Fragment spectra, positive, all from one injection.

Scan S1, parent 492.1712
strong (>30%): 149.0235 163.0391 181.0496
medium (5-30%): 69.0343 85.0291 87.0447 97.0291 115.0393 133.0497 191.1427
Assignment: Fragments: 181.0496 C9H9O4+, 163.0391 C9H7O3+, 149.0235 C8H5O3+. Ion C20H30NO13+, likely [M+NH4]+ of C20H26O13; structure open. Class: Organooxygen compounds. CE 27.5.
Possible structures for C20H26O13 [M+NH4]+ (probability): COC(=O)c1ccccc1C(=O)OC1OC(COC2OCC(O)C(O)C2O)C(O)C(O)C1O (in silico) (14%) | something else (86%)

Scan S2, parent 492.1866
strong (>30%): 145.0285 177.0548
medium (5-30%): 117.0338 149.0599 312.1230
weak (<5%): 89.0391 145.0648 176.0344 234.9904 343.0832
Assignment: Ion formula C24H30NO10+; adduct and structure open. CE 27.5.

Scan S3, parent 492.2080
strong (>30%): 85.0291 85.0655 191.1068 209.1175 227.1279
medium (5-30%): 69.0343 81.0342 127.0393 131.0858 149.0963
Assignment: Ion C21H34NO12+, likely [M+NH4]+ of C21H30O12; structure open. Class: Fatty Acyls. CE 27.5.
Possible structures for C21H30O12 [M+NH4]+ (probability): O=C(O)CC(=O)OCC1OC(OCCC=CCC2C(=O)CCC2CC(=O)O)C(O)C(O)C1O (in silico) (11%) | something else (89%)

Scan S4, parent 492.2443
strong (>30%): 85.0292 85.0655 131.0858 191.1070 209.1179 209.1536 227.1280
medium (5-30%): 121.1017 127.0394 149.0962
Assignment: Fragments: 227.1280 C12H19O4+, 209.1536 C13H21O2+, 209.1179 C12H17O3+, 85.0655 C5H9O+. Ion C22H38NO11+, likely [M+NH4]+ of C22H34O11; structure open. CE 27.5.

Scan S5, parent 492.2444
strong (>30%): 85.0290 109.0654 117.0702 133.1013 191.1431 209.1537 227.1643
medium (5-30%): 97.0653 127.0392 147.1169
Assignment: Fragments: 227.1643 C13H23O3+, 209.1537 C13H21O2+. Ion C22H38NO11+, likely [M+NH4]+ of C22H34O11; structure open. CE 27.5.

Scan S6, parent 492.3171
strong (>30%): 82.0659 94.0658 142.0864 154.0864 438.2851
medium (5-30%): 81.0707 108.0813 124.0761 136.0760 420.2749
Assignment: Ion formula probably C24H46NO9+. CE 27.5.

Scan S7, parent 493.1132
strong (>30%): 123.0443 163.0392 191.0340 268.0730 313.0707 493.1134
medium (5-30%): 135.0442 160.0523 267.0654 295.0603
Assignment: Fragments: 313.0707 C17H13O6+, 163.0392 C9H7O3+, 123.0443 C7H7O2+. Ion formula C26H21O10+; adduct and structure open. CE 27.5.

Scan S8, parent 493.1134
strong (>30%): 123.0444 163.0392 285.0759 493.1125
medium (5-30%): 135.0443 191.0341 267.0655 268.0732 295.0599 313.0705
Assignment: Fragment formulas: 285.0759 C16H13O5+, 163.0392 C9H7O3+, 123.0444 C7H7O2+. Ion formula C26H21O10+; adduct and structure open. CE 27.5.

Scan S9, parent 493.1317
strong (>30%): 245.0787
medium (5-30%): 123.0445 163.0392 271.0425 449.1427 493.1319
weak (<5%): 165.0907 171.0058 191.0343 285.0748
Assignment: Main product ions: 449.1427 C20H26NaO10+, 271.0425 C9H12NaO8+, 245.0787 C12H14NaO4+, 163.0392 C9H7O3+. Ion C21H26NaO12+, likely [M+Na]+ of C21H26O12; structure open. CE 27.5.
Possible structures for C21H26O12 [M+Na]+ (probability): CCCCOC(=O)c1ccccc1C(=O)OC1OC(COC(=O)CC(=O)O)C(O)C(O)C1O (in silico) (14%) | something else (86%)

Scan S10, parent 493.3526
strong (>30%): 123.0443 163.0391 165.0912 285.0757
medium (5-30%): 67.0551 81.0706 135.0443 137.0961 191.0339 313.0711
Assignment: Ion formula probably C29H49O6+. CE 27.5.

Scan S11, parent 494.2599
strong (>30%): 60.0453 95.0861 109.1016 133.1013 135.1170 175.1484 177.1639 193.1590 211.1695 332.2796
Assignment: Ion formula C22H40NO11+; adduct and structure open. CE 27.5.

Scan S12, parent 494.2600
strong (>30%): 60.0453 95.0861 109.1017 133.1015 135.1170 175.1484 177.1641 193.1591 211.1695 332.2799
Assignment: Ion formula C22H40NO11+; adduct and structure open. CE 27.5.

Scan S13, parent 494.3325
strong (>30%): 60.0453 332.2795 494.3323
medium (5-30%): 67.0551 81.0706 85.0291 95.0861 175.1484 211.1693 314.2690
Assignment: Ion C24H48NO9+, likely [M+H]+ of C24H47NO9; structure open. Class: Fatty Acyls. CE 27.5.

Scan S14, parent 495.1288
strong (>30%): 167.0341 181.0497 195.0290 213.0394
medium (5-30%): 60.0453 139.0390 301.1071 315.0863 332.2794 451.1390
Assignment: Ion formula C26H23O10+; adduct and structure open. CE 27.5.

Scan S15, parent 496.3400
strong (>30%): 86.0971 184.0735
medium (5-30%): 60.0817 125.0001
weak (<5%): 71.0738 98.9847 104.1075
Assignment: Lipid: LPC 16:0 (C24H50NO7P, [M+H]+). CE 27.5.

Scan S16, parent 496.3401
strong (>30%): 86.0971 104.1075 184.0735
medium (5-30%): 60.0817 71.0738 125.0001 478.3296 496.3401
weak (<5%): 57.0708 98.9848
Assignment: Level 3: LPC 16:0 | C24H50NO7P | [M+H]+. Branching and the place of the chain on the backbone are not determined. CE 27.5.

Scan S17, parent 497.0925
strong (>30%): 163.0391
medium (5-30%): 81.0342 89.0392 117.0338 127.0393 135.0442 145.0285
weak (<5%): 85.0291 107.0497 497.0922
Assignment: Ion formula C21H21O14+; adduct and structure open. Class: Carboxylic acids and derivatives. CE 27.5.

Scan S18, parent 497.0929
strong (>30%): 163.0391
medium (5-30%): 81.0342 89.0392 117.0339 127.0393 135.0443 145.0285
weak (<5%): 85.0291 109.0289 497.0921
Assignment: Ion formula C21H21O14+; adduct and structure open. Class: Carboxylic acids and derivatives. CE 27.5.

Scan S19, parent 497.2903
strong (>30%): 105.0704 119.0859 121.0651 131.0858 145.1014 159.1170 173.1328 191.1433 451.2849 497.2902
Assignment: Main product ions: 145.1014 C11H13+, 105.0704 C8H9+. Ion formula C30H41O6+; adduct and structure open. CE 27.5.

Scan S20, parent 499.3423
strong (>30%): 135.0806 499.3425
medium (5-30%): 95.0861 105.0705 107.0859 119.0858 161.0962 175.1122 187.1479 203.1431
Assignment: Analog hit: Methyl glycyrrhetinate | COC(=O)C1(C)CCC2(C)CCC3(C)C(=CC(=O)C4C5(C)CCC(O)C(C)(C)C5CCC43C)C2C1 | [M+H]+ | delta +13.9793 | +O -H2. That gives C31H46O5 ([M+H]+). The link is tentative. CE 27.5.

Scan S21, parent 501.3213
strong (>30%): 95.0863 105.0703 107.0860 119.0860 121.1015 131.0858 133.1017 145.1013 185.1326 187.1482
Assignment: Main product ions: 187.1482 C14H19+, 185.1326 C14H17+, 145.1013 C11H13+, 119.0860 C9H11+. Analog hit: ilexgeninA | CC1CCC2(C(=O)O)CCC3(C)C(=CCC4C5(C)CCC(O)C(C)(C(=O)O)C5CCC43C)C2C1(C)O | [M+H]+ | delta -2.0157 | -H2. Likely C30H44O6, observed as [M+H]+. The scaffold is a hypothesis. CE 27.5.

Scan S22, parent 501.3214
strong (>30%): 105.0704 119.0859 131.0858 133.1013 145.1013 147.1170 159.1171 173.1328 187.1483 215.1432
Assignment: Level 3: related to the [M+H-H2O]+ ion of 9-acetyl-17-hydroxy-10,14-dimethyl-20-oxahexacyclo[11.9.0.0<2,10>.0<4,9>.0<14, 19>.0<19,21>]docosane, CC(=O)C12CCCCC1CC1C3CC4OC45CC(O)CCC5(C)C3CCC12C, with +C5H8O4 (+132.0423 Da). Ion formula C30H45O6+. The scaffold is a hypothesis. CE 27.5.

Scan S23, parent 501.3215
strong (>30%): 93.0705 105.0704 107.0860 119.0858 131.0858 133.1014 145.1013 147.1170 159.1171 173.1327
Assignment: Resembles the [M+H-H2O]+ spectrum of 9-acetyl-17-hydroxy-10,14-dimethyl-20-oxahexacyclo[11.9.0.0<2,10>.0<4,9>.0<14, 19>.0<19,21>]docosane (CC(=O)C12CCCCC1CC1C3CC4OC45CC(O)CCC5(C)C3CCC12C, m/z 369.2788); the precursor differs by +C5H8O4. That gives C30H45O6+. The link is tentative. CE 27.5.

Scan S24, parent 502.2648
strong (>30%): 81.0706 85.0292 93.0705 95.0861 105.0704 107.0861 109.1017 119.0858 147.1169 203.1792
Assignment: Ion C24H40NO10+, likely [M+NH4]+ of C24H36O10; structure open. CE 27.5.

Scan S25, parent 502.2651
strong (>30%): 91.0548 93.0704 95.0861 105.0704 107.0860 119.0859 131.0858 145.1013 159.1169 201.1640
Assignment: Fragment formulas: 201.1640 C15H21+, 159.1169 C12H15+, 145.1013 C11H13+, 131.0858 C10H11+, 107.0860 C8H11+, 105.0704 C8H9+. Ion C24H40NO10+, likely [M+NH4]+ of C24H36O10; structure open. CE 27.5.

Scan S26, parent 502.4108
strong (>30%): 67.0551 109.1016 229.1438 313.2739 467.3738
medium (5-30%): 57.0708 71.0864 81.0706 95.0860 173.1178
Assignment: Ion formula probably C28H56NO6+. CE 27.5.

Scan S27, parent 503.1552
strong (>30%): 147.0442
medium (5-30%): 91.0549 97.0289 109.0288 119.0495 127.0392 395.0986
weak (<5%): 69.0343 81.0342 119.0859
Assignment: Ion formula C25H27O11+; adduct and structure open. CE 27.5.

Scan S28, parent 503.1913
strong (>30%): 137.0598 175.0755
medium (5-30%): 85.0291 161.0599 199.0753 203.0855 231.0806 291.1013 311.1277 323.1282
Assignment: Peaks explained: 323.1282 C20H19O4+, 311.1277 C19H19O4+, 199.0753 C13H11O2+, 175.0755 C11H11O2+, 137.0598 C8H9O2+, 85.0291 C4H5O2+. Ion formula C26H31O10+; adduct and structure open. CE 27.5.

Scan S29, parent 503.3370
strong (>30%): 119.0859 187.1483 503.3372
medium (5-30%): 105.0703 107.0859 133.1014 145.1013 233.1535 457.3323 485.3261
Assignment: Assigned ions: 457.3323 C29H45O4+, 233.1535 C15H21O2+, 187.1483 C14H19+, 133.1014 C10H13+, 119.0859 C9H11+, 107.0859 C8H11+. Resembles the [M+H-H2O]+ spectrum of Asiatic Acid (CC1CCC2(C(=O)O)CCC3(C)C(=CCC4C5(C)CC(O)C(O)C(C)(CO)C5CCC43C)C2C1C, m/z 471.3469); the precursor differs by +O2. That gives C30H47O6+. Reads as two more oxygens. The scaffold is a hypothesis. CE 27.5.

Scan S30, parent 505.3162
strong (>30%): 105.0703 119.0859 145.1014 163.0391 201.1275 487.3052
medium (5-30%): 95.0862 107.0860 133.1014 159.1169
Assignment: Assigned ions: 487.3052 C29H43O6+, 201.1275 C14H17O+. Ion formula C29H45O7+; adduct and structure open. CE 27.5.

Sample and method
Species named by the depositors: Perilla frutescens
MS platform: Q Exactive
Dataset: Reference metabolome of Perilla frutescens, several tissues, redundant spectra removed
